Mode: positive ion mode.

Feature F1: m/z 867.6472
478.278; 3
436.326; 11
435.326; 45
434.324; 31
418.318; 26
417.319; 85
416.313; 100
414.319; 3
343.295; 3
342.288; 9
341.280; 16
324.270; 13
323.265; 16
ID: Ion formula C52H87N2O8+; adduct and structure open. Retention 20.7 min.
Assigned peaks: m/z 436.326 C22H46NO7+; m/z 435.326 C30H43O2+; m/z 341.280 C19H37N2O3+; m/z 324.270 C23H34N+

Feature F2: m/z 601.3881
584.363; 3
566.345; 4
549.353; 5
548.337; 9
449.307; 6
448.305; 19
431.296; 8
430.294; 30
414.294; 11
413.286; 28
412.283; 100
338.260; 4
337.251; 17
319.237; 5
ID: Ion C34H53N2O7+, likely [M+NH4]+ of C34H49NO7; structure open. Retention 20.9 min.
Structure candidates for C34H49NO7 [M+NH4]+, most likely first: CC(CCC(=O)NCC(=O)O)C1CCC2C3C(O)CC4CC(OC(=O)Cc5ccccc5)CCC4(C)C3CC(O)C12C (in silico), p=9%; CC(CCC(=O)NCC(=O)O)C1CCC2C3C(O)CC4CC(O)CCC4(C)C3CC(OC(=O)Cc3ccccc3)C12C (in silico), p=5%; none of these, p=86%
Assigned peaks: m/z 566.345 C34H48NO6+; m/z 549.353 C30H49N2O7+; m/z 548.337 C34H46NO5+; m/z 448.305 C26H42NO5+; m/z 430.294 C26H40NO4+; m/z 319.237 C19H31N2O2+

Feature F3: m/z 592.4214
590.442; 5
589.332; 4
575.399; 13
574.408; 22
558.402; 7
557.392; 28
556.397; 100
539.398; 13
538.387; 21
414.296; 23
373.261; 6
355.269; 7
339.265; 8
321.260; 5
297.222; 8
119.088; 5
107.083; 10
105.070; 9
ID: Ion formula C34H58NO7+; adduct and structure open. Retention 21.2 min.
Assigned peaks: m/z 575.399 C34H55O7+; m/z 574.408 C34H56NO6+; m/z 556.397 C34H54NO5+; m/z 373.261 C20H37O6+; m/z 321.260 C24H33+; m/z 297.222 C21H29O+; m/z 105.070 C8H9+

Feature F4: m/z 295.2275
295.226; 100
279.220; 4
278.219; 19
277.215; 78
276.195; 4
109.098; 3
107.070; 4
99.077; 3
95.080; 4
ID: Ion C18H31O3+, likely [M+H]+ of C18H30O3; structure open. Retention 21.2 min.
Assigned peaks: m/z 295.226 C18H31O3+ precursor; m/z 277.215 C18H29O2+; m/z 107.070 C4H11O3+

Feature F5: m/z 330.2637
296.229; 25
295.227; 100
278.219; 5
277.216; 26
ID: Ion C18H36NO4+, likely [M+NH4]+ of C18H32O4; structure open. Retention 21.2 min.
Structure candidates for C18H32O4 [M+NH4]+, most likely first: 10,13-dioxooctadecanoic acid, CCCCCC(=O)CCC(=O)CCCCCCCCC(=O)O, p=20%; CCCCCC1OC1CC1OC1CCCCCCCC(=O)O, p=6%; none of these, p=74%
Assigned peaks: m/z 295.227 C18H31O3+; m/z 277.216 C18H29O2+

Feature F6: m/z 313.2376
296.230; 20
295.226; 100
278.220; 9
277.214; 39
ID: Ion formula C18H33O4+; adduct and structure open. This ion alone may not settle the call. Retention 21.2 min.
Assigned peaks: m/z 295.226 C18H31O3+

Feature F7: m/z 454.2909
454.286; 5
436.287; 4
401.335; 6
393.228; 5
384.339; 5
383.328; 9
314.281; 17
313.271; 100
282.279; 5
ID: Lipid: LPE 16:0 (C21H44NO7P, [M+H]+). The spectrum gives chain length, not branching or attachment site. Retention 21.8 min.
Assigned peaks: m/z 282.279 C18H36NO+

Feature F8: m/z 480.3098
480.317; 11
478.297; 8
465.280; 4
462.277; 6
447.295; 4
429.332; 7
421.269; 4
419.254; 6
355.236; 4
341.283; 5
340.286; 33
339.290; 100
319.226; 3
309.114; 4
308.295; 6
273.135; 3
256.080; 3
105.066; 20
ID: lysophosphatidylethanolamine; LPE 18:1; C23H46NO7P; [M+H]+. Retention 22.9 min.
Assigned peaks: m/z 421.269 C21H42O6P+; m/z 419.254 C21H40O6P+; m/z 340.286 C20H38NO3+; m/z 339.290 C21H39O3+; m/z 308.295 C20H38NO+

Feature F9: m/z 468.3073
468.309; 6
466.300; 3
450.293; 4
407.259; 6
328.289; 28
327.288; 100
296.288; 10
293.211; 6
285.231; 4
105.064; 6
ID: [M+H]+ of LPE 17:0, C22H46NO7P (rule-based lipid annotation). Retention 23.2 min.
Assigned peaks: m/z 468.309 C22H47NO7P+ precursor; m/z 407.259 C20H40O6P+; m/z 327.288 C20H39O3+

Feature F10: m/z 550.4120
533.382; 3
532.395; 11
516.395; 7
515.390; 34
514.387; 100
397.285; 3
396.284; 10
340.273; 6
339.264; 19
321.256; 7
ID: Ion C32H56NO6+, likely [M+H]+ of C32H55NO6; structure open. Retention 23.7 min.
Assigned peaks: m/z 514.387 C32H52NO4+

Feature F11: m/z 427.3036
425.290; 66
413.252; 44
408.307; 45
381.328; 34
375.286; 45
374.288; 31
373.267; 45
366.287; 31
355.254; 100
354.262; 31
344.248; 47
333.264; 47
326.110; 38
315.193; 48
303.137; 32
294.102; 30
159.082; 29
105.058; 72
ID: No annotation. Retention 24.0 min.

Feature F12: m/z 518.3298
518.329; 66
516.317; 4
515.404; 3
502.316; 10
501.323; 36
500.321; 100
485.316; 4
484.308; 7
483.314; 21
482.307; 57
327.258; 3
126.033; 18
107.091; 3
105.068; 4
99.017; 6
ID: Ion C30H48NO4S+, likely [M+H]+ of C30H47NO4S; structure open. Retention 24.8 min.
Assigned peaks: m/z 518.329 C30H48NO4S+ precursor; m/z 500.321 C30H46NO3S+; m/z 482.307 C30H44NO2S+

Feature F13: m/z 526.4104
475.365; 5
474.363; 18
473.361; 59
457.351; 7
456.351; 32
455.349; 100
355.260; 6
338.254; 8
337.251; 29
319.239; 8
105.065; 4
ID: Ion C30H56NO6+, likely [M+NH4]+ of C30H52O6; structure open. Class: Steroids and steroid derivatives. Retention 25.0 min.
Structure candidates for C30H52O6 [M+NH4]+, most likely first: CCCCOCCOC(=O)CCC(C)C1CCC2C3C(O)CC4CC(O)CCC4(C)C3CC(O)C12C, p=30%; CC(CCC(=O)O)C1CCC2C3C(O)CC4CC(O)CC(C(C)OC(C)(C)C)C4(C)C3CC(O)C12C, p=9%; CCCCOC(C)OC(=O)CCC(C)C1CCC2C3C(O)CC4CC(O)CCC4(C)C3CC(O)C12C, p=5%; none of these, p=56%
Assigned peaks: m/z 473.361 C30H49O4+; m/z 455.349 C30H47O3+

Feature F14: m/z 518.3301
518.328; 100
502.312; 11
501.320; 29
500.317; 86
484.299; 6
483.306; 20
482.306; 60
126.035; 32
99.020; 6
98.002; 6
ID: Ion C30H48NO4S+, likely [M+H]+ of C30H47NO4S; structure open. Retention 25.3 min.
Assigned peaks: m/z 518.328 C30H48NO4S+ precursor; m/z 500.317 C30H46NO3S+; m/z 482.306 C30H44NO2S+

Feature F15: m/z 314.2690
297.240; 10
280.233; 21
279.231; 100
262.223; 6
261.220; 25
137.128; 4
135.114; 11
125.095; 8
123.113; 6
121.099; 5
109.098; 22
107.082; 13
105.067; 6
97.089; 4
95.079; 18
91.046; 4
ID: Ion C18H36NO3+, likely [M+NH4]+ of C18H32O3; structure open. Retention 25.4 min.
Assigned peaks: m/z 279.231 C18H31O2+; m/z 261.220 C18H29O+; m/z 125.095 C8H13O+

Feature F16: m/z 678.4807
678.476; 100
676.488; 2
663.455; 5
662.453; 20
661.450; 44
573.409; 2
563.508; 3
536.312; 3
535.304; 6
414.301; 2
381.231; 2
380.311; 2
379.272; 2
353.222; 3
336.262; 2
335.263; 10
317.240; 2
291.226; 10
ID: Ion formula C35H68NO11+; adduct and structure open. Retention 25.5 min.
Assigned peaks: m/z 678.476 C35H68NO11+ precursor; m/z 661.450 C35H65O11+; m/z 536.312 C25H46NO11+; m/z 379.272 C19H39O7+

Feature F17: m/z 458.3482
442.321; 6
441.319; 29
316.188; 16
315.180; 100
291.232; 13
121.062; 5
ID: Ion C25H48NO6+, likely [M+NH4]+ of C25H44O6; structure open. Retention 26.0 min.
Structure candidates for C25H44O6 [M+NH4]+, most likely first: CCCCCCC(C)(C)c1ccc(OCCOCCOCCOCCOCCO)cc1, p=26%; CCCCCCCCCc1ccc(OCCOCCOCCOCCOCCO)cc1, p=11%; CCCCCC(C)(CC)c1ccc(OCCOCCOCCOCCOCCO)cc1, p=4%; none of these, p=59%
Assigned peaks: m/z 441.319 C25H45O6+; m/z 315.180 C16H27O6+

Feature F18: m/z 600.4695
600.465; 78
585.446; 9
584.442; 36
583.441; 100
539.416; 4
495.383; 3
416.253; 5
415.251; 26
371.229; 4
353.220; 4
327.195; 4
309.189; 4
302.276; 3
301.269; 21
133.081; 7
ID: Ion formula C30H66NO10+; adduct and structure open. Retention 27.0 min.
Assigned peaks: m/z 600.465 C30H66NO10+ precursor; m/z 583.441 C30H63O10+; m/z 539.416 C28H59O9+; m/z 371.229 C16H35O9+

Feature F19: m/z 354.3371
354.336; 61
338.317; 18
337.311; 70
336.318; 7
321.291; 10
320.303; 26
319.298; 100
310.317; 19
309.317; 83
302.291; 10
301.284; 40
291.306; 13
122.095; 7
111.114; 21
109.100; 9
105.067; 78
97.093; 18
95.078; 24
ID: Ion formula C22H44NO2+; adduct and structure open. Retention 29.0 min.
Assigned peaks: m/z 354.336 C22H44NO2+ precursor; m/z 337.311 C22H41O2+; m/z 319.298 C22H39O+; m/z 309.317 C21H41O+; m/z 291.306 C21H39+; m/z 122.095 C8H12N+; m/z 109.100 C8H13+

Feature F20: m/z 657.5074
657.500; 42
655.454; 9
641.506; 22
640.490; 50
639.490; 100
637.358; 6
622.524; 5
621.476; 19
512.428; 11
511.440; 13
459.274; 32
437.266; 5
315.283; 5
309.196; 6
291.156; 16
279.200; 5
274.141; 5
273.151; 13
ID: No confident match or formula. Retention 29.1 min.

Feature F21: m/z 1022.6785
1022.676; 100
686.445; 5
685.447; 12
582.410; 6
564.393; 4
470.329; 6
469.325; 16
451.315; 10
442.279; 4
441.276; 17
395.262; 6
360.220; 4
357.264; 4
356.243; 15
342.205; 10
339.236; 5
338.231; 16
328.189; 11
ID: Surfactin B, CC(C)CCCCCCCCC1CC(=O)NC(CCC(=O)O)C(=O)NC(CC(C)C)C(=O)NC(CC(C)C)C(=O)NC(C(C)C)C(=O)NC(CC(=O)O)C(=O)NC(CC(C)C)C(=O)NC(CC(C)C)C(=O)O1 or a close isomer (C52H91N7O13, [M+H]+). Class: Peptidomimetics. Retention 30.0 min.
Structure candidates for C52H91N7O13 [M+H]+, most likely first: CCC(C)C1NC(=O)C(CC(C)C)NC(=O)C(CC(=O)O)NC(=O)C(C(C)C)NC(=O)C(CC(C)C)NC(=O)C(CC(C)C)NC(=O)C(CCC(=O)O)NC(=O)CC(CCCCCCCCC(C)C)OC1=O, p=9%; Surfactin B, CC(C)CCCCCCCCC1CC(=O)NC(CCC(=O)O)C(=O)NC(CC(C)C)C(=O)NC(CC(C)C)C(=O)NC(C(C)C)C(=O)NC(CC(=O)O)C(=O)NC(CC(C)C)C(=O)NC(CC(C)C)C(=O)O1, p=7%; Surfactin, CCCCCCCCCCCC1CC(=O)NC(CCC(=O)O)C(=O)NC(CC(C)C)C(=O)NC(CC(C)C)C(=O)NC(C(C)C)C(=O)NC(CC(=O)O)C(=O)NC(CC(C)C)C(=O)NC(CC(C)C)C(=O)O1, p=3%; none of these, p=81%

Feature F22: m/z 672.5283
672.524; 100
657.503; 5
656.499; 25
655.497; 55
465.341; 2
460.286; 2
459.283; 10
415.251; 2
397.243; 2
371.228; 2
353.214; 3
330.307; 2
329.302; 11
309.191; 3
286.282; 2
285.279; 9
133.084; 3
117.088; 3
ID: Ion formula C34H74NO11+; adduct and structure open. Retention 30.2 min.
Assigned peaks: m/z 672.524 C34H74NO11+ precursor; m/z 655.497 C34H71O11+; m/z 459.283 C20H43O11+; m/z 371.228 C16H35O9+; m/z 309.191 C14H29O7+; m/z 285.279 C18H37O2+

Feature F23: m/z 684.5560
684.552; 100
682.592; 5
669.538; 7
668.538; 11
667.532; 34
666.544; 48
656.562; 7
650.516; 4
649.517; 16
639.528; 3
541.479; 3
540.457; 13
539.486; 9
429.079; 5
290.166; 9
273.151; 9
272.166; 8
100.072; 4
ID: Tentative composition C43H74NO5+. Retention 31.2 min.
Assigned peaks: m/z 684.552 C43H74NO5+ precursor; m/z 667.532 C43H71O5+; m/z 666.544 C43H72NO4+; m/z 656.562 C42H74NO4+; m/z 650.516 C42H68NO4+; m/z 649.517 C43H69O4+; m/z 541.479 C40H61+; m/z 539.486 C37H63O2+; m/z 272.166 C17H22NO2+

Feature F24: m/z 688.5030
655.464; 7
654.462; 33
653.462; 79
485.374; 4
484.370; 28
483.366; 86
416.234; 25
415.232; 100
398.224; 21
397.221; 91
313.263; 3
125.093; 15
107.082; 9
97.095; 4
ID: Ion formula C37H70NO10+; adduct and structure open. Retention 32.4 min.
Assigned peaks: m/z 654.462 C36H64NO9+; m/z 653.462 C37H65O9+; m/z 483.366 C28H51O6+; m/z 415.232 C21H35O8+

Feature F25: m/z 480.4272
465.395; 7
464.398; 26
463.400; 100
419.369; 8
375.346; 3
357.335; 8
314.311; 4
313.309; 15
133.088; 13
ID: Ion formula C26H58NO6+; adduct and structure open. Class: Organooxygen compounds. Retention 33.2 min.
Assigned peaks: m/z 464.398 C25H54NO6+; m/z 463.400 C26H55O6+

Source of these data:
Organism or sample type: Niallia circulans
MS platform: micrOTOF-Q II
Preparation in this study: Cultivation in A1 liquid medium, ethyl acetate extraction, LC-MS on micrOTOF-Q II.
Medium: A1 liquid medium
Material: culture extract
Extract: ethyl acetate
Title: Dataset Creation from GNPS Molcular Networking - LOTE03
